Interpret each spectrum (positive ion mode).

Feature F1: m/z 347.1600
mz=86.0965 abundance=29
mz=157.1019 abundance=24
mz=159.0808 abundance=30
mz=201.0915 abundance=30
mz=203.0708 abundance=25
mz=213.0916 abundance=28
mz=227.0714 abundance=25
mz=227.1069 abundance=44 ann=C15H15O2+
mz=239.1070 abundance=25
mz=241.0974 abundance=81 ann=C14H13N2O2+
mz=242.1051 abundance=26
mz=255.1013 abundance=41 ann=C16H15O3+
mz=273.1124 abundance=36
mz=287.1396 abundance=42 ann=C16H19N2O3+
mz=301.1078 abundance=54 ann=C17H17O5+
mz=301.1425 abundance=29
mz=315.1002 abundance=26
mz=315.1340 abundance=1000 ann=C17H19N2O4+
mz=329.1008 abundance=31
mz=329.1150 abundance=44
mz=329.1499 abundance=47 ann=C18H21N2O4+
mz=347.1612 abundance=852 ann=precursor
Result: C18H23N2O5+; most likely C18H22N2O5 as [M+H]+. No structure assigned. (p = 0.88). Eluted at 8.9 min.

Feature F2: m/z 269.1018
mz=69.0700 abundance=184 ann=C5H9+
mz=119.0856 abundance=159 ann=C9H11+
mz=135.0807 abundance=258 ann=C9H11O+
mz=149.0600 abundance=188 ann=C9H9O2+
mz=149.0964 abundance=164 ann=C10H13O+
mz=153.0548 abundance=208 ann=C8H9O3+
mz=161.0962 abundance=169 ann=C11H13O+
mz=163.0756 abundance=553 ann=C10H11O2+
mz=177.0909 abundance=385 ann=C11H13O2+
mz=181.0861 abundance=306 ann=C10H13O3+
mz=187.0756 abundance=178 ann=C12H11O2+
mz=191.0704 abundance=415 ann=C11H11O3+
mz=205.0861 abundance=719 ann=C12H13O3+
mz=209.0813 abundance=512 ann=C11H13O4+
mz=223.0970 abundance=597 ann=C12H15O4+
mz=233.0807 abundance=335 ann=C13H13O4+
mz=233.1177 abundance=168
mz=237.0876 abundance=169
mz=251.0910 abundance=1000 ann=C13H15O5+
mz=251.1037 abundance=154
mz=252.1231 abundance=251
mz=269.1007 abundance=491 ann=precursor
Result: C13H17O6+; most likely C13H16O6 as [M+H]+. No structure assigned. (p = 0.84). Eluted at 9.0 min.

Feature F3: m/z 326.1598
mz=74.0237 abundance=65 ann=C2H4NO2+
mz=175.1120 abundance=164 ann=C12H15O+
mz=179.1068 abundance=113 ann=C11H15O2+
mz=202.1227 abundance=64 ann=C13H16NO+
mz=203.1068 abundance=318 ann=C13H15O2+
mz=207.1379 abundance=65 ann=C13H19O2+
mz=220.0966 abundance=58 ann=C12H14NO3+
mz=234.1121 abundance=50 ann=C13H16NO3+
mz=235.1326 abundance=72 ann=C14H19O3+
mz=248.0913 abundance=69 ann=C13H14NO4+
mz=262.1065 abundance=91
mz=266.1021 abundance=63 ann=C13H16NO5+
mz=266.1383 abundance=50 ann=C14H20NO4+
mz=276.0866 abundance=83
mz=280.1176 abundance=140 ann=C14H18NO5+
mz=280.1542 abundance=176 ann=C15H22NO4+
mz=290.1022 abundance=103
mz=294.0981 abundance=95
mz=294.1335 abundance=55 ann=C15H20NO5+
mz=308.1129 abundance=273
mz=308.1481 abundance=151
mz=326.1596 abundance=1000 ann=precursor
Result: C16H24NO6+; most likely C16H23NO6 as [M+H]+. No structure assigned. (p = 0.92). Eluted at 9.1 min.

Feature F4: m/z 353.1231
mz=189.0913 abundance=395 ann=C12H13O2+
mz=201.0911 abundance=382 ann=C13H13O2+
mz=203.1068 abundance=338 ann=C13H15O2+
mz=205.0860 abundance=340 ann=C12H13O3+
mz=215.1071 abundance=450 ann=C14H15O2+
mz=219.1017 abundance=377 ann=C13H15O3+
mz=229.0865 abundance=426 ann=C14H13O3+
mz=243.1017 abundance=596 ann=C15H15O3+
mz=245.1174 abundance=347 ann=C15H17O3+
mz=247.0961 abundance=473 ann=C14H15O4+
mz=261.1123 abundance=594 ann=C15H17O4+
mz=271.0960 abundance=483 ann=C16H15O4+
mz=289.1062 abundance=998
mz=307.0815 abundance=341 ann=C15H15O7+
mz=307.1178 abundance=637 ann=C16H19O6+
mz=317.0996 abundance=632
mz=321.1098 abundance=571
mz=321.1442 abundance=390
mz=335.0740 abundance=431
mz=335.1130 abundance=1000 ann=C17H19O7+
mz=335.1267 abundance=532
mz=335.1622 abundance=354
Result: C17H21O8+; most likely C17H20O8 as [M+H]+. No structure assigned. (p = 0.91). Eluted at 9.1 min.

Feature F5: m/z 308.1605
mz=83.0605 abundance=269 ann=C4H7N2+
mz=84.0445 abundance=166 ann=C4H6NO+
mz=101.0707 abundance=49 ann=C4H9N2O+
mz=120.0809 abundance=570 ann=C8H10N+
mz=141.0544 abundance=49 ann=C7H9O3+
mz=173.0809 abundance=111 ann=C8H13O4+
mz=180.1021 abundance=632 ann=C10H14NO2+
mz=186.0910 abundance=63 ann=C12H12NO+
mz=220.0963 abundance=50 ann=C12H14NO3+
mz=230.1290 abundance=153 ann=C13H16N3O+
mz=231.1130 abundance=532 ann=C13H15N2O2+
mz=234.1121 abundance=54 ann=C13H16NO3+
mz=244.0965 abundance=62 ann=C14H14NO3+
mz=248.0915 abundance=70 ann=C13H14NO4+
mz=259.1072 abundance=67 ann=C14H15N2O3+
mz=262.1062 abundance=123
mz=276.0864 abundance=89
mz=276.1225 abundance=60
mz=280.1171 abundance=74
mz=290.1013 abundance=248
mz=290.1507 abundance=1000 ann=C15H20N3O3+
mz=291.1343 abundance=467 ann=C15H19N2O4+
Result: C15H22N3O4+; most likely C15H21N3O4 as [M+H]+. No structure assigned. (p = 0.96). Eluted at 9.1 min.
Possible structures for C15H21N3O4 [M+H]+ (probability): COC(=O)C(Cc1ccccc1)NC(=O)C(N)CCC(N)=O (in silico), p=0.16; something else, p=0.84

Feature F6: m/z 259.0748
mz=80.0495 abundance=27
mz=111.0442 abundance=47 ann=C6H7O2+
mz=114.0373 abundance=45 ann=C5H8NS+
mz=125.0598 abundance=20
mz=129.0548 abundance=43 ann=C6H9O3+
mz=142.0323 abundance=1000 ann=C6H8NOS+
mz=147.0653 abundance=29
mz=153.0549 abundance=22
mz=156.1386 abundance=29
mz=167.0706 abundance=28
mz=170.0272 abundance=390 ann=C7H8NO2S+
mz=181.0859 abundance=26
mz=185.0964 abundance=22
mz=185.1169 abundance=22
mz=195.1018 abundance=30
mz=199.0528 abundance=68 ann=C8H11N2O2S+
mz=213.0910 abundance=33
mz=223.0967 abundance=29
mz=227.0481 abundance=61 ann=C9H11N2O3S+
mz=241.0639 abundance=33
mz=241.1078 abundance=21
mz=259.0751 abundance=145 ann=precursor
Result: C10H15N2O4S+; most likely C10H14N2O4S as [M+H]+. No structure assigned. (p = 0.94). Eluted at 9.2 min.

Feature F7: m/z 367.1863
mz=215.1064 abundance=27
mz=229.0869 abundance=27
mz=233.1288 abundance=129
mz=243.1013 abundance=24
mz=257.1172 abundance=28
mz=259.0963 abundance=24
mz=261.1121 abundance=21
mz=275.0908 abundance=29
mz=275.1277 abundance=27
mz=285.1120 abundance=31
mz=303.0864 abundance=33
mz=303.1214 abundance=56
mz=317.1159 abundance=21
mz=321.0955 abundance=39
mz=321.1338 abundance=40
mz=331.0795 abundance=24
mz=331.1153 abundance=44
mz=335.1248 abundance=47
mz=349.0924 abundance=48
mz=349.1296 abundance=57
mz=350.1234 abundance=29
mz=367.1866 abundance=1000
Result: No confident match or formula. Eluted at 9.2 min.

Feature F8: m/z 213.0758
mz=69.0700 abundance=139 ann=C5H9+
mz=97.1013 abundance=115 ann=C7H13+
mz=107.0856 abundance=209 ann=C8H11+
mz=111.0805 abundance=138 ann=C7H11O+
mz=121.1014 abundance=107
mz=125.0600 abundance=113 ann=C7H9O2+
mz=135.0443 abundance=105 ann=C8H7O2+
mz=135.0804 abundance=108 ann=C9H11O+
mz=139.0755 abundance=121 ann=C8H11O2+
mz=149.0962 abundance=162
mz=153.0547 abundance=1000 ann=C8H9O3+
mz=153.0910 abundance=151
mz=167.0703 abundance=206 ann=C9H11O3+
mz=167.1067 abundance=123
mz=171.0653 abundance=123 ann=C8H11O4+
mz=177.0911 abundance=215
mz=181.0497 abundance=214 ann=C9H9O4+
mz=195.0660 abundance=147 ann=C10H11O4+
mz=195.1017 abundance=272
mz=195.1383 abundance=122
mz=199.0238 abundance=299
mz=213.0756 abundance=761 ann=precursor
Result: The ion is C10H13O5+. (p = 1.00). Eluted at 9.2 min.

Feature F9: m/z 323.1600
mz=173.0963 abundance=89 ann=C12H13O+
mz=175.0756 abundance=93 ann=C11H11O2+
mz=189.0912 abundance=88 ann=C12H13O2+
mz=213.0909 abundance=88 ann=C14H13O2+
mz=215.1073 abundance=103 ann=C14H15O2+
mz=217.0864 abundance=126 ann=C13H13O3+
mz=231.1017 abundance=126 ann=C14H15O3+
mz=232.0970 abundance=89 ann=C13H14NO3+
mz=259.0958 abundance=167 ann=C15H15O4+
mz=264.1232 abundance=119 ann=C14H18NO4+
mz=273.1237 abundance=89 ann=C15H17N2O3+
mz=277.1043 abundance=170
mz=277.1198 abundance=94
mz=278.1388 abundance=128 ann=C15H20NO4+
mz=287.0903 abundance=99
mz=291.0996 abundance=136
mz=291.1345 abundance=231 ann=C15H19N2O4+
mz=305.1001 abundance=140
mz=305.1142 abundance=272
mz=305.1501 abundance=177 ann=C16H21N2O4+
mz=306.1336 abundance=749 ann=C16H20NO5+
mz=323.1608 abundance=1000 ann=precursor
Result: The ion is C16H23N2O5+. (p = 0.91). Eluted at 9.2 min.

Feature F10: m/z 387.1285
mz=175.0759 abundance=380 ann=C11H11O2+
mz=189.0916 abundance=383 ann=C12H13O2+
mz=203.0705 abundance=417 ann=C12H11O3+
mz=205.0862 abundance=346 ann=C12H13O3+
mz=217.0862 abundance=404 ann=C13H13O3+
mz=231.1017 abundance=343 ann=C14H15O3+
mz=245.0810 abundance=470 ann=C14H13O4+
mz=259.0966 abundance=353 ann=C15H15O4+
mz=277.1075 abundance=538 ann=C15H17O5+
mz=287.0916 abundance=371 ann=C16H15O5+
mz=291.0859 abundance=364 ann=C15H15O6+
mz=295.1174 abundance=367 ann=C15H19O6+
mz=305.1025 abundance=1000 ann=C16H17O6+
mz=309.0967 abundance=450 ann=C15H17O7+
mz=319.0815 abundance=374 ann=C16H15O7+
mz=323.0767 abundance=388 ann=C15H15O8+
mz=323.1115 abundance=839
mz=333.0968 abundance=468 ann=C17H17O7+
mz=337.0918 abundance=356 ann=C16H17O8+
mz=351.1081 abundance=769 ann=C17H19O8+
mz=351.1432 abundance=332
mz=369.1170 abundance=475
Result: C17H23O10+; most likely C17H22O10 as [M+H]+. No structure assigned. (p = 0.90). Eluted at 9.2 min.

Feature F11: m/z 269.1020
mz=119.0856 abundance=221 ann=C9H11+
mz=123.0806 abundance=174 ann=C8H11O+
mz=133.1015 abundance=177 ann=C10H13+
mz=135.0808 abundance=199 ann=C9H11O+
mz=161.0964 abundance=171 ann=C11H13O+
mz=163.0755 abundance=394 ann=C10H11O2+
mz=177.0911 abundance=450 ann=C11H13O2+
mz=181.0863 abundance=222 ann=C10H13O3+
mz=191.0707 abundance=226 ann=C11H11O3+
mz=205.0863 abundance=653 ann=C12H13O3+
mz=207.1021 abundance=160 ann=C12H15O3+
mz=209.0815 abundance=240 ann=C11H13O4+
mz=223.0968 abundance=862 ann=C12H15O4+
mz=233.0812 abundance=340 ann=C13H13O4+
mz=233.1175 abundance=178
mz=237.0875 abundance=187
mz=237.9863 abundance=348
mz=251.0915 abundance=614 ann=C13H15O5+
mz=251.1278 abundance=191
mz=251.1399 abundance=325
mz=252.1226 abundance=243
mz=269.1017 abundance=1000 ann=precursor
Result: C13H17O6+; most likely C13H16O6 as [M+H]+. No structure assigned. (p = 0.83). Eluted at 9.4 min.

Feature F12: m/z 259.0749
mz=101.0599 abundance=43 ann=C5H9O2+
mz=111.0440 abundance=49 ann=C6H7O2+
mz=114.0374 abundance=33
mz=129.0548 abundance=56 ann=C6H9O3+
mz=142.0323 abundance=1000 ann=C6H8NOS+
mz=147.0654 abundance=42 ann=C6H11O4+
mz=163.0757 abundance=41 ann=C10H11O2+
mz=167.0702 abundance=35
mz=170.0272 abundance=394 ann=C7H8NO2S+
mz=181.0860 abundance=33
mz=185.0960 abundance=31
mz=185.1176 abundance=31
mz=195.1019 abundance=30
mz=199.0526 abundance=57
mz=199.0760 abundance=26
mz=199.0970 abundance=31
mz=213.0695 abundance=107 ann=C9H13N2O2S+
mz=213.0909 abundance=43
mz=227.0482 abundance=77 ann=C9H11N2O3S+
mz=231.1016 abundance=30
mz=241.1076 abundance=30
mz=259.0752 abundance=200 ann=precursor
Result: C10H15N2O4S+; most likely C10H14N2O4S as [M+H]+. No structure assigned. Class: Carboxylic acids and derivatives. (p = 0.92). Eluted at 9.5 min.

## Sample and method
Listed for the study as a whole: Synechococcus, environmental samples
MS platform: Q Exactive HF
Preparation in this study: Extracts analysed by reversed-phase LC-MS/MS on a Q Exactive HF in positive mode; triplicate injections.
Method: positive mode LC-MS/MS, Q Exactive HF
Material: marine dissolved organic matter
Data set: DOM Interlab-LCMS 2021 - Lab24
